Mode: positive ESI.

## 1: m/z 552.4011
552.400(100) <C28H59NO7P+ precursor> / 517.253(30) / 341.237(29) / 184.072(24) <C5H15NO4P+> / 323.227(10) / 534.396(8)
269.004(8) / 329.298(3) / 355.256(2) / 383.283(2)
Annotation: Level 3: LPC 20:0 | C28H58NO7P | [M+H]+. Eluted at 3.3 min.

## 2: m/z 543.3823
413.320(100) <C23H45N2O2S+ (C6H10O3 lost)> / 525.373(49) <C29H53N2O4S+ (H2O lost)> / 543.384(24) <C29H55N2O5S+ precursor> / 336.290(20) <C21H38NO2+> / 149.074(8) <C5H13N2OS+> / 294.280(5) <C19H36NO+>
261.126(4)
Annotation: Ion C29H55N2O5S+, likely [M+H]+ of C29H54N2O5S; structure open. Likely class: Fatty Acyls. Eluted at 3.3 min.
Chance of each structure for C29H54N2O5S [M+H]+: 17% CCCCCCCCC=CCCCCCCCC(=O)SCCNC(=O)CCNC(=O)C(O)C(C)(C)CO (in silico); 83% not listed

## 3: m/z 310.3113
310.310(100) <C20H40NO+ precursor> / 293.284(13) <C20H37O+ (NH3 lost)> / 275.272(10) <C20H35+ (H2O + NH3 lost)> / 83.086(3) <C6H11+> / 69.071(3) / 149.132(3) <C11H17+ (C9H23NO lost)>
135.116(3) / 97.101(3) <C7H13+> / 57.073(2) / 163.147(2) <C12H19+ (C8H21NO lost)>
Annotation: Composition C20H40NO+; not identified further. Eluted at 3.6 min.

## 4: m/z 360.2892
360.290(100) <C23H38NO2+ precursor> / 343.264(14) <C23H35O2+ (NH3 lost)> / 145.101(12) <C11H13+> / 159.117(10) <C12H15+> / 147.116(10) <C11H15+> / 173.132(10) <C13H17+ (C10H21NO2 lost)>
161.132(9) <C12H17+ (C11H21NO2 lost)> / 171.117(8) <C13H15+ (C10H23NO2 lost)> / 131.085(7) <C10H11+> / 187.148(7) <C14H19+ (C9H19NO2 lost)>
Annotation: Composition C23H38NO2+; not identified further. Eluted at 3.8 min.

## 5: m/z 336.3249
336.326(100) <C22H42NO+ precursor> / 319.300(69) <C22H39O+ (NH3 lost)> / 301.290(19) <C22H37+ (H2O + NH3 lost)> / 69.072(6) / 95.086(5) <C7H11+> / 81.071(4)
149.132(4) <C11H17+ (C11H25NO lost)> / 55.058(4) / 235.242(3) <C17H31+ (C5H11NO lost)> / 161.132(3) <C12H17+ (C10H25NO lost)>
Annotation: Composition C22H42NO+; not identified further. Eluted at 3.8 min.

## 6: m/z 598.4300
405.373(100) <C27H49O2+ (C6H11NO6 lost)> / 598.431(19) <C33H60NO8+ precursor> / 553.423(13) / 545.382(11) <C33H53O6+ (2 H2O + NH3 lost)> / 581.402(6) <C33H57O8+ (NH3 lost)> / 429.375(4) <C29H49O2+ (C4H11NO6 lost)>
Annotation: Ion C33H60NO8+, likely [M+NH4]+ of C33H56O8; structure open. Eluted at 3.9 min.
Chance of each structure for C33H56O8 [M+NH4]+: 21% CCCCCCCCCCCCCCCCCCCCCc1cc(O)cc(OC2OC(C(=O)O)C(O)C(O)C2O)c1 (in silico); 79% not listed

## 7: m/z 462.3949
444.385(100) <C29H50NO2+ (H2O lost)> / 462.395(73) <C29H52NO3+ precursor> / 427.357(12) <C29H47O2+ (H2O + NH3 lost)> / 166.085(12) <C9H12NO2+> / 203.106(11) <C13H15O2+> / 165.090(10) <C10H13O2+>
151.075(10) <C9H11O2+> / 445.369(10) <C29H49O3+ (NH3 lost)> / 268.142(9) / 399.357(5)
Annotation: Tentative composition C29H52NO3+. Eluted at 4.1 min.

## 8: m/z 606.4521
606.451(100) <C32H65NO7P+ precursor> / 184.072(17) <C5H15NO4P+> / 415.357(13) / 588.443(8) / 217.019(4) / 412.048(3)
397.346(3) / 415.208(3) / 218.021(2) / 604.551(2)
Annotation: Lipid: LPC 24:1 (C32H64NO7P, [M+H]+). The chain is known only by its carbons and double bonds. Eluted at 4.3 min.

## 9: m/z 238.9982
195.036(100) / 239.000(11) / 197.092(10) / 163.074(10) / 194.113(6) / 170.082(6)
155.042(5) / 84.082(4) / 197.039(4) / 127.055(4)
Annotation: Not annotated. Eluted at 4.3 min.

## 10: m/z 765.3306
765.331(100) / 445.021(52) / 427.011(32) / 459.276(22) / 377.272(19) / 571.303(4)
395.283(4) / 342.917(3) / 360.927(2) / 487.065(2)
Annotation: Unknown. Eluted at 4.4 min.

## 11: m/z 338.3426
338.342(100) <C22H44NO+ precursor> / 321.316(57) <C22H41O+ (NH3 lost)> / 303.305(44) <C22H39+ (H2O + NH3 lost)> / 83.086(14) <C6H11+> / 69.071(13) / 97.101(13) <C7H13+>
135.116(13) <C10H15+> / 149.132(13) <C11H17+ (C11H27NO lost)> / 95.086(9) <C7H11+> / 57.072(9)
Annotation: FA 22:1 amide, C22H43NO, [M+H]+ (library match). (fatty acid amide). Eluted at 4.5 min.

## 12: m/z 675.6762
338.342(100) <C22H44NO+> / 675.678(39) <C44H87N2O2+ precursor> / 321.315(13) <C22H41O+> / 303.305(6) <C22H39+>
Annotation: Composition C44H87N2O2+; not identified further. Likely class: Fatty Acyls. Eluted at 4.5 min.

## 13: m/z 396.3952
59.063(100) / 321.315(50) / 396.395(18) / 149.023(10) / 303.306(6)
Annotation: Unassigned. Eluted at 4.5 min.

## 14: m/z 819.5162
337.274(100) <C21H37O3+> / 819.521(93) <C46H76O10P+ precursor> / 385.274(68) / 801.508(9) <C46H74O9P+ (H2O lost)> / 184.073(8) / 647.505(7)
759.496(7) <C44H72O8P+ (C2H4O2 lost)> / 801.581(3)
Annotation: Tentative composition C46H76O10P+. Eluted at 4.6 min.

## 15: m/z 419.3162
149.023(100) <C8H5O3+> / 419.314(35) <C26H43O4+ precursor> / 71.087(17) / 275.163(12) <C17H23O3+ (C9H20O lost)> / 57.073(12) / 85.101(10) <C6H13+>
127.149(8) <C9H19+> / 167.034(8) <C8H7O4+> / 293.171(4)
Annotation: Composition C26H43O4+; not identified further. Likely class: Benzene and substituted derivatives. Eluted at 4.7 min.

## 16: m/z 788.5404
337.274(100) <C21H37O3+> / 788.545(47) <C42H79NO10P+ precursor> / 679.365(42) / 771.518(19) <C42H76O10P+ (NH3 lost)> / 339.289(13) <C21H39O3+> / 621.310(12)
335.259(12) <C21H35O3+> / 753.508(9) <C42H74O9P+ (H2O + NH3 lost)> / 770.571(7) / 184.073(5) <C5H15NO4P+>
Annotation: Ion C42H79NO10P+, likely [M+NH4]+ of C42H75O10P; structure open. Likely class: Glycerophospholipids. Eluted at 4.8 min.

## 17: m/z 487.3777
487.380(100) <C31H51O4+ precursor> / 427.358(73) <C29H47O2+ (C2H4O2 lost)> / 445.370(43) <C29H49O3+ (C2H2O lost)> / 165.091(29) <C10H13O2+> / 203.106(25) <C13H15O2+> / 177.091(14) <C11H13O2+>
445.023(14) / 231.139(10) <C15H19O2+> / 191.107(9) <C12H15O2+> / 205.123(9) <C13H17O2+>
Annotation: Composition C31H51O4+; not identified further. Eluted at 4.8 min.

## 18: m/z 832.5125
647.505(100) / 832.516(99) <C46H75NO10P+ precursor> / 824.579(32) / 361.274(9) <C23H37O3+> / 780.550(6) / 806.572(6)
774.569(3) / 184.073(3)
Annotation: PS 40:8, C46H74NO10P, [M+H]+; phosphatidylserine by its class-specific fragments. Eluted at 4.9 min.

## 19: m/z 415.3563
415.358(100) <C28H47O2+ precursor> / 151.075(65) <C9H11O2+> / 177.092(13) <C11H13O2+> / 191.106(12) <C12H15O2+> / 149.097(9) <C10H13O+> / 205.122(7) <C13H17O2+>
163.076(6) <C10H11O2+> / 161.096(4) <C11H13O+> / 187.111(3) <C13H15O+> / 397.349(3) <C28H45O+ (H2O lost)>
Annotation: Composition C28H47O2+; not identified further. Eluted at 4.9 min.

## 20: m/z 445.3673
445.368(100) <C29H49O3+ precursor> / 417.374(26) <C28H49O2+ (CO lost)> / 415.358(23) <C28H47O2+ (CH2O lost)> / 403.358(15) <C27H47O2+ (C2H2O lost)> / 385.348(14) <C27H45O+ (C2H4O2 lost)> / 427.357(12) <C29H47O2+ (H2O lost)>
399.363(12) <C28H47O+ (CH2O2 lost)> / 137.059(6) / 151.075(6) <C9H11O2+> / 177.091(4) <C11H13O2+>
Annotation: Composition C29H49O3+; not identified further. Likely class: Prenol lipids. Eluted at 4.9 min.

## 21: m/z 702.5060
702.510(100) <C38H73NO8P+ precursor> / 623.504(56) / 184.073(40) <C5H15NO4P+> / 623.586(33) / 445.368(21) <C29H49O3+> / 286.248(6)
417.374(6) <C28H49O2+> / 399.361(5) <C28H47O+> / 547.523(5) / 403.357(5) <C27H47O2+>
Annotation: Fragments are those of a phosphatidylcholine. Mass fits PC 30:2, C38H72NO8P, as [M+H]+. Eluted at 4.9 min.

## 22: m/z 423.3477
423.346(100) <C26H47O4+ precursor> / 409.330(61) <C25H45O4+ (CH2 lost)> / 165.091(29) <C10H13O2+> / 151.075(24) <C9H11O2+> / 177.091(23) <C11H13O2+> / 391.322(22) <C25H43O3+ (CH4O lost)>
405.340(17) / 191.107(13) <C12H15O2+> / 279.197(13) <C17H27O3+ (C9H20O lost)> / 373.313(12)
Annotation: Tentative composition C26H47O4+. Eluted at 5.0 min.

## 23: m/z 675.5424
675.543(100) <C37H76N2O6P+ precursor> / 184.073(59) <C5H15NO4P+> / 617.180(13) / 429.372(7) / 371.057(3)
Annotation: Level 3: SM 32:1;O2 | C37H75N2O6P | [M+H]+. Eluted at 5.2 min.

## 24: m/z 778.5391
778.539(100) <C44H77NO8P+ precursor> / 752.525(31) <C42H75NO8P+ (C2H2 lost)> / 184.073(25) <C5H15NO4P+> / 728.522(5) <C40H75NO8P+ (C4H2 lost)> / 616.179(1)
Annotation: PC 36:6, C44H76NO8P, [M+H]+; phosphatidylcholine by its class-specific fragments. Eluted at 5.2 min.

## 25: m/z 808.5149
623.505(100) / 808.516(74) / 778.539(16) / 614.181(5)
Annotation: PS 38:6, C44H74NO10P, [M+H]+; phosphatidylserine by its class-specific fragments. Eluted at 5.2 min.

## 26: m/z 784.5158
784.516(100) <C42H75NO10P+ precursor> / 599.504(94) <C39H67O4+ (C3H8NO6P lost)> / 758.564(37) / 754.536(15) / 313.274(10) <C19H37O3+> / 184.073(8)
617.514(6) <C39H69O5+ (C3H6NO5P lost)>
Annotation: phosphatidylserine; PS 36:4; C42H74NO10P; [M+H]+. Eluted at 5.3 min.

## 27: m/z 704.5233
704.525(100) <C38H75NO8P+ precursor> / 575.505(43) <C37H67O4+ (CH8NO4P lost)> / 184.073(32) <C5H15NO4P+> / 340.359(3) <C22H46NO+>
Annotation: Fragments are those of a phosphatidylcholine. Mass fits PC 30:1, C38H74NO8P, as [M+H]+. Only the total of carbons and double bonds is known. Eluted at 5.4 min.

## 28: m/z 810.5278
625.521(100) / 616.178(67) / 810.530(48) <C44H77NO10P+ precursor> / 782.565(19) / 669.486(5) <C38H70O7P+ (C6H7NO3 lost)> / 339.290(5) <C21H39O3+>
641.516(3)
Annotation: Level 3: PS 38:5 | C44H76NO10P | [M+H]+. Eluted at 5.4 min.

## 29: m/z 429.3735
429.373(100) <C29H49O2+ precursor> / 165.091(56) <C10H13O2+> / 163.112(13) <C11H15O+> / 205.122(10) <C13H17O2+> / 191.107(9) <C12H15O2+> / 177.091(8) <C11H13O2+>
401.342(6) <C27H45O2+ (C2H4 lost)> / 219.138(6) <C14H19O2+> / 149.096(6) <C10H13O+> / 411.363(6) <C29H47O+ (H2O lost)>
Annotation: Composition C29H49O2+; not identified further. Likely class: Prenol lipids. Eluted at 5.4 min.

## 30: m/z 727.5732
721.588(100) / 184.073(83) <C5H15NO4P+> / 727.574(53) <C41H80N2O6P+ precursor> / 447.346(6) / 447.390(6) / 447.424(4)
429.369(4) / 721.499(3) / 447.369(3)
Annotation: Fragments are those of a sphingomyelin. Mass fits SM 36:3;O2, C41H79N2O6P, as [M+H]+. Eluted at 5.5 min.

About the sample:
Species: Rattus norvegicus
Preparation in this study: Lipid extraction from supraspinatus muscle.
Material: supraspinatus muscle
Setting: left shoulder
Time: 30 days after surgery
Health: rotator cuff tear
Dataset: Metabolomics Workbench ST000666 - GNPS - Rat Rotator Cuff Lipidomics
Tags: Metabolomics Workbench, ST000666, MS analysis
